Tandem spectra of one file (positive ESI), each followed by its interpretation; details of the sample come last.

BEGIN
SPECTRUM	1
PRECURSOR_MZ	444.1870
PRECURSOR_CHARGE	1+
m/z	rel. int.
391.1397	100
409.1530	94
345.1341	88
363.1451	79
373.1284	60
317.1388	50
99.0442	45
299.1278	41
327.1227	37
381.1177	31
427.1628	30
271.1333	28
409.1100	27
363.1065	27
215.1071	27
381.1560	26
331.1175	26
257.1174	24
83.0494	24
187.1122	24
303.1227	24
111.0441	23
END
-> C20H30NO10+; most likely C20H26O10 as [M+NH4]+. No structure assigned. Retention 4.1 min.
Fragment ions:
- 83.0494: C5H7O+
- 99.0442: C5H7O2+
- 111.0441: C6H7O2+
- 187.1122: C13H15O+
- 215.1071: C14H15O2+
- 271.1333: C17H19O3+
- 299.1278: C18H19O4+
- 303.1227: C17H19O5+
- 317.1388: C18H21O5+
- 327.1227: C19H19O5+
- 331.1175: C18H19O6+
- 345.1341: C19H21O6+ (loss of CH9NO4)
- 363.1451: C19H23O7+ (loss of CH7NO3)
- 373.1284: C20H21O7+ (loss of H9NO3)
- 381.1177: C18H21O9+ (loss of C2H9NO)
- 381.1560: C19H25O8+ (loss of CH5NO2)
- 391.1397: C20H23O8+ (loss of 2 H2O + NH3)

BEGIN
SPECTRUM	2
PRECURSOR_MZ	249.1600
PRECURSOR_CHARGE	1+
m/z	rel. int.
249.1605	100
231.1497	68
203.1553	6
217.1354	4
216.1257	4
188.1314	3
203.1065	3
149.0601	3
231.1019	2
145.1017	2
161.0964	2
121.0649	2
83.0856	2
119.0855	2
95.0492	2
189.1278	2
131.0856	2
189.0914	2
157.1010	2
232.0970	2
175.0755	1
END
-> Composition C14H21N2O2+; not identified further. Retention 4.2 min.
Fragment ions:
- 203.1065: C13H15O2+ (loss of CH6N2)
- 203.1553: C13H19N2+ (loss of CH2O2)
- 231.1497: C14H19N2O+ (loss of H2O)
- 249.1605: C14H21N2O2+ precursor

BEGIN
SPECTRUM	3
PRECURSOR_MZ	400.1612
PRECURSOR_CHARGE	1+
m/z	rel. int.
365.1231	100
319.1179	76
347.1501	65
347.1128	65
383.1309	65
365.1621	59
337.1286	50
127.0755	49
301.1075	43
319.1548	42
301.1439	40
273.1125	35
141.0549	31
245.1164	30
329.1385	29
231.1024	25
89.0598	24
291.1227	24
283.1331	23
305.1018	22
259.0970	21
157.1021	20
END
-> C18H26NO9+; most likely C18H22O9 as [M+NH4]+. No structure assigned. Retention 4.2 min.
Fragment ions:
- 89.0598: C4H9O2+
- 127.0755: C7H11O2+
- 141.0549: C7H9O3+
- 157.1021: C12H13+
- 231.1024: C14H15O3+
- 259.0970: C15H15O4+
- 273.1125: C16H17O4+
- 291.1227: C16H19O5+
- 301.1075: C17H17O5+ (loss of CH9NO4)
- 305.1018: C16H17O6+ (loss of C2H9NO3)
- 319.1179: C17H19O6+ (loss of CH7NO3)
- 337.1286: C17H21O7+ (loss of CH5NO2)
- 347.1128: C18H19O7+ (loss of 2 H2O + NH3)
- 365.1231: C18H21O8+ (loss of H2O + NH3)

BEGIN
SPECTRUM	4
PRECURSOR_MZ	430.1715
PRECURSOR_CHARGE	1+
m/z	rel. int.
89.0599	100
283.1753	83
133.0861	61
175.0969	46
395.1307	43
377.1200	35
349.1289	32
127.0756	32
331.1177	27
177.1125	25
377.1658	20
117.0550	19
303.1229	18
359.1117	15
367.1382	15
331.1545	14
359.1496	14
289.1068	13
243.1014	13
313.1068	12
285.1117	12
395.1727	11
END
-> C19H28NO10+; most likely C19H24O10 as [M+NH4]+. No structure assigned. Retention 4.2 min.
Fragment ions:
- 89.0599: C4H9O2+
- 117.0550: C5H9O3+
- 127.0756: C7H11O2+
- 133.0861: C6H13O3+
- 175.0969: C8H15O4+
- 177.1125: C8H17O4+
- 285.1117: C17H17O4+
- 289.1068: C16H17O5+
- 303.1229: C17H19O5+
- 313.1068: C18H17O5+
- 331.1177: C18H19O6+ (loss of CH9NO4)
- 349.1289: C18H21O7+ (loss of CH7NO3)
- 367.1382: C18H23O8+ (loss of CH5NO2)

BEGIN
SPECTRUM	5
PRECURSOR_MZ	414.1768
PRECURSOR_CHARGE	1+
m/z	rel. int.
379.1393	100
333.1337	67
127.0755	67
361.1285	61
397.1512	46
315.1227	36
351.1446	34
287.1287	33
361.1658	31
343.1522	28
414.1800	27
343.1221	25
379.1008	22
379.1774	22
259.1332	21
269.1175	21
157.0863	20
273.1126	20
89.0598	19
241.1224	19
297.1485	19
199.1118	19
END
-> C19H28NO9+; most likely C19H24O9 as [M+NH4]+. No structure assigned. Retention 4.2 min.
Fragment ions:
- 89.0598: C4H9O2+
- 127.0755: C7H11O2+
- 157.0863: C8H13O3+
- 199.1118: C14H15O+
- 241.1224: C16H17O2+
- 259.1332: C16H19O3+
- 269.1175: C17H17O3+
- 273.1126: C16H17O4+
- 287.1287: C17H19O4+
- 315.1227: C18H19O5+ (loss of CH9NO4)
- 333.1337: C18H21O6+ (loss of CH7NO3)
- 351.1446: C18H23O7+ (loss of CH5NO2)
- 361.1285: C19H21O7+ (loss of 2 H2O + NH3)
- 379.1393: C19H23O8+ (loss of H2O + NH3)
- 414.1800: C19H28NO9+ precursor

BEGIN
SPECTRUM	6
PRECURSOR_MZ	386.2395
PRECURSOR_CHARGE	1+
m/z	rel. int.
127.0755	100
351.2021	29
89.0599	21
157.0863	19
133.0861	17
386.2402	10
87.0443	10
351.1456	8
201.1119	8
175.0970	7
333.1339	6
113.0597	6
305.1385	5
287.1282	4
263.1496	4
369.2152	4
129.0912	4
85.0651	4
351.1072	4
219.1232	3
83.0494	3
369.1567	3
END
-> C16H36NO9+; most likely C16H32O9 as [M+NH4]+. No structure assigned. Likely class: Organooxygen compounds. Retention 4.3 min.
Fragment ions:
- 87.0443: C4H7O2+
- 89.0599: C4H9O2+
- 113.0597: C6H9O2+
- 127.0755: C7H11O2+
- 133.0861: C6H13O3+
- 157.0863: C8H13O3+
- 175.0970: C8H15O4+
- 201.1119: C10H17O4+
- 351.2021: C16H31O8+ (loss of H2O + NH3)
- 386.2402: C16H36NO9+ precursor

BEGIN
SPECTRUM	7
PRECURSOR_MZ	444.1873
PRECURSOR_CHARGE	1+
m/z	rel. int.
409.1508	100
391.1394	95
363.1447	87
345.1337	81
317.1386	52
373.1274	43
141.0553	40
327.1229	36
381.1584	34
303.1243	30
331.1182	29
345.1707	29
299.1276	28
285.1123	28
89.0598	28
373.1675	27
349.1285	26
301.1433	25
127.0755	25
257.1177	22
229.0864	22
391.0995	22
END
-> C20H30NO10+; most likely C20H26O10 as [M+NH4]+. No structure assigned. Retention 4.3 min.
Fragment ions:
- 89.0598: C4H9O2+
- 127.0755: C7H11O2+
- 141.0553: C7H9O3+
- 229.0864: C14H13O3+
- 285.1123: C17H17O4+
- 299.1276: C18H19O4+
- 301.1433: C18H21O4+
- 317.1386: C18H21O5+
- 327.1229: C19H19O5+
- 331.1182: C18H19O6+
- 345.1337: C19H21O6+ (loss of CH9NO4)
- 349.1285: C18H21O7+ (loss of C2H9NO3)
- 363.1447: C19H23O7+ (loss of CH7NO3)
- 373.1274: C20H21O7+ (loss of H9NO3)
- 391.1394: C20H23O8+ (loss of 2 H2O + NH3)
- 409.1508: C20H25O9+ (loss of H2O + NH3)

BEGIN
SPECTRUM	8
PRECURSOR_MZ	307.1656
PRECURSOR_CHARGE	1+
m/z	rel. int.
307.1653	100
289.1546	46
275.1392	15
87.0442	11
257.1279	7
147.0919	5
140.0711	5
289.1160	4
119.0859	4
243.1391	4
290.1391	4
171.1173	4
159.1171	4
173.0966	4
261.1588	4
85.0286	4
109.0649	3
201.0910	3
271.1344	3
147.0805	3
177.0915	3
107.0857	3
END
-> Ion formula probably C16H23N2O4+. Retention 4.3 min.
Fragment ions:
- 85.0286: C4H5O2+
- 87.0442: C4H7O2+
- 107.0857: C8H11+
- 109.0649: C7H9O+
- 119.0859: C9H11+
- 140.0711: C7H10NO2+
- 147.0805: C10H11O+
- 147.0919: C9H11N2+
- 159.1171: C12H15+
- 171.1173: C13H15+
- 173.0966: C12H13O+
- 177.0915: C11H13O2+
- 201.0910: C13H13O2+
- 257.1279: C15H17N2O2+ (loss of CH6O2)
- 275.1392: C15H19N2O3+ (loss of CH4O)
- 289.1546: C16H21N2O3+ (loss of H2O)
- 290.1391: C16H20NO4+ (loss of NH3)
- 307.1653: C16H23N2O4+ precursor

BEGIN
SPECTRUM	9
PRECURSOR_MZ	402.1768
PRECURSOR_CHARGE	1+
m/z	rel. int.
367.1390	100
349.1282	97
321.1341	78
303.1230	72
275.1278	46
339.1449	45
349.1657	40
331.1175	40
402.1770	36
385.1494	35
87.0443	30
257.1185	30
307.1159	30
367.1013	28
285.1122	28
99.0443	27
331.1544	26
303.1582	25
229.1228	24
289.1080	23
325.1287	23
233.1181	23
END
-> C18H28NO9+; most likely C18H24O9 as [M+NH4]+. No structure assigned. Retention 4.3 min.
Fragment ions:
- 87.0443: C4H7O2+
- 99.0443: C5H7O2+
- 229.1228: C15H17O2+
- 233.1181: C14H17O3+
- 257.1185: C16H17O3+
- 275.1278: C16H19O4+
- 285.1122: C17H17O4+
- 289.1080: C16H17O5+
- 303.1230: C17H19O5+ (loss of CH9NO4)
- 321.1341: C17H21O6+ (loss of CH7NO3)
- 325.1287: C16H21O7+ (loss of C2H7NO2)
- 331.1175: C18H19O6+ (loss of H9NO3)
- 339.1449: C17H23O7+ (loss of CH5NO2)
- 349.1282: C18H21O7+ (loss of 2 H2O + NH3)
- 367.1390: C18H23O8+ (loss of H2O + NH3)
- 385.1494: C18H25O9+ (loss of NH3)
- 402.1770: C18H28NO9+ precursor

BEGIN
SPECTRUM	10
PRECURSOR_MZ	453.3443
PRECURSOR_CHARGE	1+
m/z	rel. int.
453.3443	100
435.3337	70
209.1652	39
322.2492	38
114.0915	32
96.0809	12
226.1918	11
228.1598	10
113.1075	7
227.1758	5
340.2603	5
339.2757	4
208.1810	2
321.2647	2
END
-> Composition C24H45N4O4+; not identified further. Likely class: Lactams. Retention 4.4 min.
Fragment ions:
- 96.0809: C6H10N+
- 113.1075: C6H13N2+
- 114.0915: C6H12NO+
- 209.1652: C12H21N2O+
- 226.1918: C12H24N3O+
- 227.1758: C12H23N2O2+
- 228.1598: C12H22NO3+
- 322.2492: C18H32N3O2+
- 339.2757: C18H35N4O2+
- 340.2603: C18H34N3O3+
- 435.3337: C24H43N4O3+ (loss of H2O)
- 453.3443: C24H45N4O4+ precursor

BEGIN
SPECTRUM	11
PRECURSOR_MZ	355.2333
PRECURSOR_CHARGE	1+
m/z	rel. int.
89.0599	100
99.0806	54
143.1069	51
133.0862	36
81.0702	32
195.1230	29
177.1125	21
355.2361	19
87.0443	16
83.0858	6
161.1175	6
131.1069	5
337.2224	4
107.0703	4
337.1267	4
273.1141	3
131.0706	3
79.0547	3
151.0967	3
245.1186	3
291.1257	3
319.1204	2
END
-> C16H35O8+; most likely C16H34O8 as [M+H]+. No structure assigned. Retention 4.4 min.
Fragment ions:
- 81.0702: C6H9+
- 83.0858: C6H11+
- 87.0443: C4H7O2+
- 89.0599: C4H9O2+
- 99.0806: C6H11O+
- 131.1069: C7H15O2+
- 133.0862: C6H13O3+
- 143.1069: C8H15O2+
- 161.1175: C8H17O3+
- 177.1125: C8H17O4+
- 195.1230: C8H19O5+
- 355.2361: C16H35O8+ precursor

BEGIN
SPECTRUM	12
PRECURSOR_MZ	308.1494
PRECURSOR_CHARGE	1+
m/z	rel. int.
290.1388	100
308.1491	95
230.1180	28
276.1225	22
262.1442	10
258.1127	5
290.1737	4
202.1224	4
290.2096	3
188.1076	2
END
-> C16H22NO5+; most likely C16H21NO5 as [M+H]+. No structure assigned. Retention 4.4 min.
Fragment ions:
- 230.1180: C14H16NO2+ (loss of C2H6O3)
- 258.1127: C15H16NO3+ (loss of CH6O2)
- 262.1442: C15H20NO3+ (loss of CH2O2)
- 276.1225: C15H18NO4+ (loss of CH4O)
- 290.1388: C16H20NO4+ (loss of H2O)
- 308.1491: C16H22NO5+ precursor

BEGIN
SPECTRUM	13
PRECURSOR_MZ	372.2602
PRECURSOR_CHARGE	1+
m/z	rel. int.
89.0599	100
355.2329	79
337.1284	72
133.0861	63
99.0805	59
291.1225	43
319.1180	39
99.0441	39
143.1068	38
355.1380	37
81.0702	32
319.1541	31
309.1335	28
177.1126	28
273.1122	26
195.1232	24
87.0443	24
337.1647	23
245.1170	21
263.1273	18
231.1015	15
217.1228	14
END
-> C16H38NO8+; most likely C16H34O8 as [M+NH4]+. No structure assigned. Retention 4.4 min.
Fragment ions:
- 81.0702: C6H9+
- 87.0443: C4H7O2+
- 89.0599: C4H9O2+
- 99.0441: C5H7O2+
- 99.0805: C6H11O+
- 133.0861: C6H13O3+
- 143.1068: C8H15O2+
- 177.1126: C8H17O4+
- 195.1232: C8H19O5+
- 355.2329: C16H35O8+ (loss of NH3)

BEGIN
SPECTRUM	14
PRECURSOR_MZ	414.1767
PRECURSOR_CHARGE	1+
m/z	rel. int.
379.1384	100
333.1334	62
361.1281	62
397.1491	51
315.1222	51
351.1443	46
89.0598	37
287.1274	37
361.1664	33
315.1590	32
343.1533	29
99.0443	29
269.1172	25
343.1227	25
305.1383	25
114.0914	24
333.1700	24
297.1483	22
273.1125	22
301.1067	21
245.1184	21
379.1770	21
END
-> Composition C19H28NO9+; not identified further. Retention 4.5 min.
Fragment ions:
- 89.0598: C4H9O2+
- 99.0443: C5H7O2+
- 245.1184: C15H17O3+
- 269.1172: C17H17O3+
- 273.1125: C16H17O4+
- 287.1274: C17H19O4+
- 301.1067: C17H17O5+
- 305.1383: C17H21O5+
- 315.1222: C18H19O5+ (loss of CH9NO4)
- 333.1334: C18H21O6+ (loss of CH7NO3)
- 351.1443: C18H23O7+ (loss of CH5NO2)
- 361.1281: C19H21O7+ (loss of 2 H2O + NH3)
- 379.1384: C19H23O8+ (loss of H2O + NH3)
- 397.1491: C19H25O9+ (loss of NH3)

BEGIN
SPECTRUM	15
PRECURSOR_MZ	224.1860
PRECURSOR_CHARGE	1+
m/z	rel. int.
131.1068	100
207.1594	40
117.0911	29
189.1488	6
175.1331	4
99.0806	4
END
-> C10H26NO4+; most likely C10H22O4 as [M+NH4]+. No structure assigned. Likely class: Organooxygen compounds. Retention 4.5 min.
Possible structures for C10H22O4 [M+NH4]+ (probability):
- COCC(C)OCC(C)OCC(C)O, p=8%
- 3-[3-(3-methoxypropoxy)propoxy]propan-1-ol, COCCCOCCCOCCCO, p=7%
- 1-[1-(2-methoxypropoxy)propan-2-yloxy]propan-2-ol, COC(C)COCC(C)OCC(C)O, p=7%
- 1-[2-(2-methoxypropoxy)propoxy]propan-2-ol, COC(C)COC(C)COCC(C)O, p=3%
- none of these, p=75%
Fragment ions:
- 117.0911: C6H13O2+
- 131.1068: C7H15O2+ (loss of C3H11NO2)
- 175.1331: C9H19O3+ (loss of CH7NO)
- 189.1488: C10H21O3+ (loss of H2O + NH3)
- 207.1594: C10H23O4+ (loss of NH3)

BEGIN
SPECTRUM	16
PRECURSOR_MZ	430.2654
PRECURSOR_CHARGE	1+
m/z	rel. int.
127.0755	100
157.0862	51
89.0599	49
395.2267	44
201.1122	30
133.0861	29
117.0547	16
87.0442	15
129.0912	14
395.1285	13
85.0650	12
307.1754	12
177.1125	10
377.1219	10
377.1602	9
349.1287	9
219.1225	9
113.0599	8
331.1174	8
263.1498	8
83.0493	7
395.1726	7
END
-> C18H40NO10+; most likely C18H36O10 as [M+NH4]+. No structure assigned. Retention 4.6 min.
Fragment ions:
- 83.0493: C5H7O+
- 85.0650: C5H9O+
- 87.0442: C4H7O2+
- 89.0599: C4H9O2+
- 113.0599: C6H9O2+
- 117.0547: C5H9O3+
- 127.0755: C7H11O2+
- 129.0912: C7H13O2+
- 133.0861: C6H13O3+
- 157.0862: C8H13O3+
- 177.1125: C8H17O4+
- 201.1122: C10H17O4+
- 219.1225: C10H19O5+

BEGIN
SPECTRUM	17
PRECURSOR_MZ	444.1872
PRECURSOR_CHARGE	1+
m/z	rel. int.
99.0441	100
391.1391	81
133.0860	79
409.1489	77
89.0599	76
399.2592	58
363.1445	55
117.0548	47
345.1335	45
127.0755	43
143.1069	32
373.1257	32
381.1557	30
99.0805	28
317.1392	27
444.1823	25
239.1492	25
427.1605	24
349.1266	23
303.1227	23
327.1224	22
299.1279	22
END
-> C20H30NO10+; most likely C20H26O10 as [M+NH4]+. No structure assigned. Retention 4.6 min.
Fragment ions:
- 89.0599: C4H9O2+
- 99.0441: C5H7O2+
- 99.0805: C6H11O+
- 117.0548: C5H9O3+
- 127.0755: C7H11O2+
- 133.0860: C6H13O3+
- 143.1069: C8H15O2+
- 239.1492: C10H23O6+
- 299.1279: C18H19O4+
- 303.1227: C17H19O5+
- 317.1392: C18H21O5+
- 327.1224: C19H19O5+
- 345.1335: C19H21O6+ (loss of CH9NO4)
- 363.1445: C19H23O7+ (loss of CH7NO3)
- 381.1557: C19H25O8+ (loss of CH5NO2)
- 391.1391: C20H23O8+ (loss of 2 H2O + NH3)
- 409.1489: C20H25O9+ (loss of H2O + NH3)
- 427.1605: C20H27O10+ (loss of NH3)
- 444.1823: C20H30NO10+ precursor

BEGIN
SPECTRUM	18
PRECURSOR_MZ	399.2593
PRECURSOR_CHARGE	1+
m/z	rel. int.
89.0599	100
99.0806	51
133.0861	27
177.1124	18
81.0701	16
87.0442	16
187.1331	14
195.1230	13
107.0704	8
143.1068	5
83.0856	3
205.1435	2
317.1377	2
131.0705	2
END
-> Composition C18H39O9+; not identified further. Retention 4.6 min.
Fragment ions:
- 81.0701: C6H9+
- 87.0442: C4H7O2+
- 89.0599: C4H9O2+
- 99.0806: C6H11O+
- 107.0704: C4H11O3+
- 133.0861: C6H13O3+
- 143.1068: C8H15O2+
- 177.1124: C8H17O4+
- 187.1331: C10H19O3+
- 195.1230: C8H19O5+

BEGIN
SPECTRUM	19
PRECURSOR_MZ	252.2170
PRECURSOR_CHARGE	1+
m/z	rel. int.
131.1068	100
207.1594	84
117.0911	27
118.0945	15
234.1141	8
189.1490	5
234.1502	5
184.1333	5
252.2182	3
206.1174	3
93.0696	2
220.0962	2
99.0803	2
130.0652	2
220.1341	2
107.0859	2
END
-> C12H30NO4+; most likely C12H26O4 as [M+NH4]+. No structure assigned. Likely class: Organooxygen compounds. Retention 4.7 min.
Fragment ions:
- 117.0911: C6H13O2+
- 131.1068: C7H15O2+
- 189.1490: C10H21O3+ (loss of C2H9NO)
- 207.1594: C10H23O4+ (loss of C2H7N)
- 252.2182: C12H30NO4+ precursor

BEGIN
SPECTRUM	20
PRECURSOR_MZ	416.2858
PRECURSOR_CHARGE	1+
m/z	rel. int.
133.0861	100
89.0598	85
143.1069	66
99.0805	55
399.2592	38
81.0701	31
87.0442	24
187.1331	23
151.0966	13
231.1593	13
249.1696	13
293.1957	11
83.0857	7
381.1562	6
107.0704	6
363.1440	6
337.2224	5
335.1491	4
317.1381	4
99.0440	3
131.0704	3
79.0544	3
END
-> C18H42NO9+; most likely C18H38O9 as [M+NH4]+. No structure assigned. Likely class: Organooxygen compounds. Retention 4.7 min.
Fragment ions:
- 81.0701: C6H9+
- 83.0857: C6H11+
- 87.0442: C4H7O2+
- 89.0598: C4H9O2+
- 99.0805: C6H11O+
- 107.0704: C4H11O3+
- 133.0861: C6H13O3+
- 143.1069: C8H15O2+
- 151.0966: C6H15O4+
- 187.1331: C10H19O3+
- 337.2224: C16H33O7+ (loss of C2H9NO2)
- 399.2592: C18H39O9+ (loss of NH3)

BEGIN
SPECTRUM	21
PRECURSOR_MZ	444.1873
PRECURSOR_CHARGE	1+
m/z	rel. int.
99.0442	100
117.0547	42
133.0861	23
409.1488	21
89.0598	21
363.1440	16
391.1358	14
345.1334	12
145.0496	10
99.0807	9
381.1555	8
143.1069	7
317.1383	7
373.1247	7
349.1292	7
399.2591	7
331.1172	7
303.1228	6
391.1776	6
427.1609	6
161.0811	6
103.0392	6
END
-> C20H30NO10+; most likely C20H26O10 as [M+NH4]+. No structure assigned. Retention 4.7 min.
Fragment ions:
- 89.0598: C4H9O2+
- 99.0442: C5H7O2+
- 99.0807: C6H11O+
- 103.0392: C4H7O3+
- 117.0547: C5H9O3+
- 133.0861: C6H13O3+
- 143.1069: C8H15O2+
- 145.0496: C6H9O4+
- 161.0811: C7H13O4+
- 303.1228: C17H19O5+
- 317.1383: C18H21O5+
- 331.1172: C18H19O6+
- 345.1334: C19H21O6+ (loss of CH9NO4)
- 349.1292: C18H21O7+ (loss of C2H9NO3)
- 363.1440: C19H23O7+ (loss of CH7NO3)
- 381.1555: C19H25O8+ (loss of CH5NO2)
- 409.1488: C20H25O9+ (loss of H2O + NH3)
- 427.1609: C20H27O10+ (loss of NH3)

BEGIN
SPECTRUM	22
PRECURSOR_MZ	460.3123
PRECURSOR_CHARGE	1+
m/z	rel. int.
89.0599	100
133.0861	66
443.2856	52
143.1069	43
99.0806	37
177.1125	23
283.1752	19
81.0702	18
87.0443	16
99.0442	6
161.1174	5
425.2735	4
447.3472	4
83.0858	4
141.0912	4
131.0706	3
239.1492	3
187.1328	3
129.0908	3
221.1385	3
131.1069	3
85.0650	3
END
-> C20H46NO10+; most likely C20H42O10 as [M+NH4]+. No structure assigned. Likely class: Organooxygen compounds. Retention 4.8 min.
Fragment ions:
- 81.0702: C6H9+
- 83.0858: C6H11+
- 87.0443: C4H7O2+
- 89.0599: C4H9O2+
- 99.0442: C5H7O2+
- 99.0806: C6H11O+
- 133.0861: C6H13O3+
- 143.1069: C8H15O2+
- 161.1174: C8H17O3+
- 177.1125: C8H17O4+
- 283.1752: C12H27O7+
- 443.2856: C20H43O10+ (loss of NH3)

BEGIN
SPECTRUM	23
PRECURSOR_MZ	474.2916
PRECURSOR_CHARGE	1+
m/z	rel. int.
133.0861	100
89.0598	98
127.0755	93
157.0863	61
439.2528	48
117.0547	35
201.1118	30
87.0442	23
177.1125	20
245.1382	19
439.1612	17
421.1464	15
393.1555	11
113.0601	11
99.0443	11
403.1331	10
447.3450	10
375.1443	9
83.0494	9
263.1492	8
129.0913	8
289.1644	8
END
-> C20H44NO11+; most likely C20H40O11 as [M+NH4]+. No structure assigned. Retention 4.8 min.
Fragment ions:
- 83.0494: C5H7O+
- 87.0442: C4H7O2+
- 89.0598: C4H9O2+
- 99.0443: C5H7O2+
- 113.0601: C6H9O2+
- 117.0547: C5H9O3+
- 127.0755: C7H11O2+
- 129.0913: C7H13O2+
- 133.0861: C6H13O3+
- 157.0863: C8H13O3+
- 177.1125: C8H17O4+
- 201.1118: C10H17O4+
- 245.1382: C12H21O5+

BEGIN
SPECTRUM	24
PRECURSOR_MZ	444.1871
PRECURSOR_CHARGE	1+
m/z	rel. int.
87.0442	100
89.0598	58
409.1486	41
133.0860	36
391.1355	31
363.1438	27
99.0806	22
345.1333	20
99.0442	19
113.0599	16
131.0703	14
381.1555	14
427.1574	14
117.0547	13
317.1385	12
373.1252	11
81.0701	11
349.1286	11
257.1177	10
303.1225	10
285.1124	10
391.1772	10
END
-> C20H30NO10+; most likely C20H26O10 as [M+NH4]+. No structure assigned. Retention 4.8 min.
Fragment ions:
- 81.0701: C6H9+
- 87.0442: C4H7O2+
- 89.0598: C4H9O2+
- 99.0442: C5H7O2+
- 99.0806: C6H11O+
- 113.0599: C6H9O2+
- 117.0547: C5H9O3+
- 131.0703: C6H11O3+
- 133.0860: C6H13O3+
- 285.1124: C17H17O4+
- 303.1225: C17H19O5+
- 317.1385: C18H21O5+
- 345.1333: C19H21O6+ (loss of CH9NO4)
- 349.1286: C18H21O7+ (loss of C2H9NO3)
- 363.1438: C19H23O7+ (loss of CH7NO3)
- 381.1555: C19H25O8+ (loss of CH5NO2)
- 409.1486: C20H25O9+ (loss of H2O + NH3)

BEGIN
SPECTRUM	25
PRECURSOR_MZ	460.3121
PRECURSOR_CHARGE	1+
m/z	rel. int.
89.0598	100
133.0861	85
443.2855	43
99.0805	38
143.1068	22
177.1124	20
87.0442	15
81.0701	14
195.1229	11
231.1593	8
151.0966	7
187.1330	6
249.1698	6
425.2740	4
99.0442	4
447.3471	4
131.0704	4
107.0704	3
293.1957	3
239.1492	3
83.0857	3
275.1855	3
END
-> C20H46NO10+; most likely C20H42O10 as [M+NH4]+. No structure assigned. Likely class: Organooxygen compounds. Retention 4.9 min.
Fragment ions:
- 81.0701: C6H9+
- 87.0442: C4H7O2+
- 89.0598: C4H9O2+
- 99.0805: C6H11O+
- 133.0861: C6H13O3+
- 143.1068: C8H15O2+
- 151.0966: C6H15O4+
- 177.1124: C8H17O4+
- 187.1330: C10H19O3+
- 195.1229: C8H19O5+
- 231.1593: C12H23O4+
- 249.1698: C12H25O5+
- 425.2740: C20H41O9+ (loss of H2O + NH3)
- 443.2855: C20H43O10+ (loss of NH3)

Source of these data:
Organism listed for the study: Coral reef
Study design: Exudates released by coral reef primary producers (two corals and three algal types) from Mo'orea were profiled by untargeted LC-MS/MS in incubation experiments. The design compares producer incubations with control seawater aquaria, in day and night incubations.
Setting: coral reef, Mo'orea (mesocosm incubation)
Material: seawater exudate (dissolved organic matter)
Title: IIN - Coral Reef Metabolites Moorea
Keywords: GNPS, iin, coral reef, Moorea
Repository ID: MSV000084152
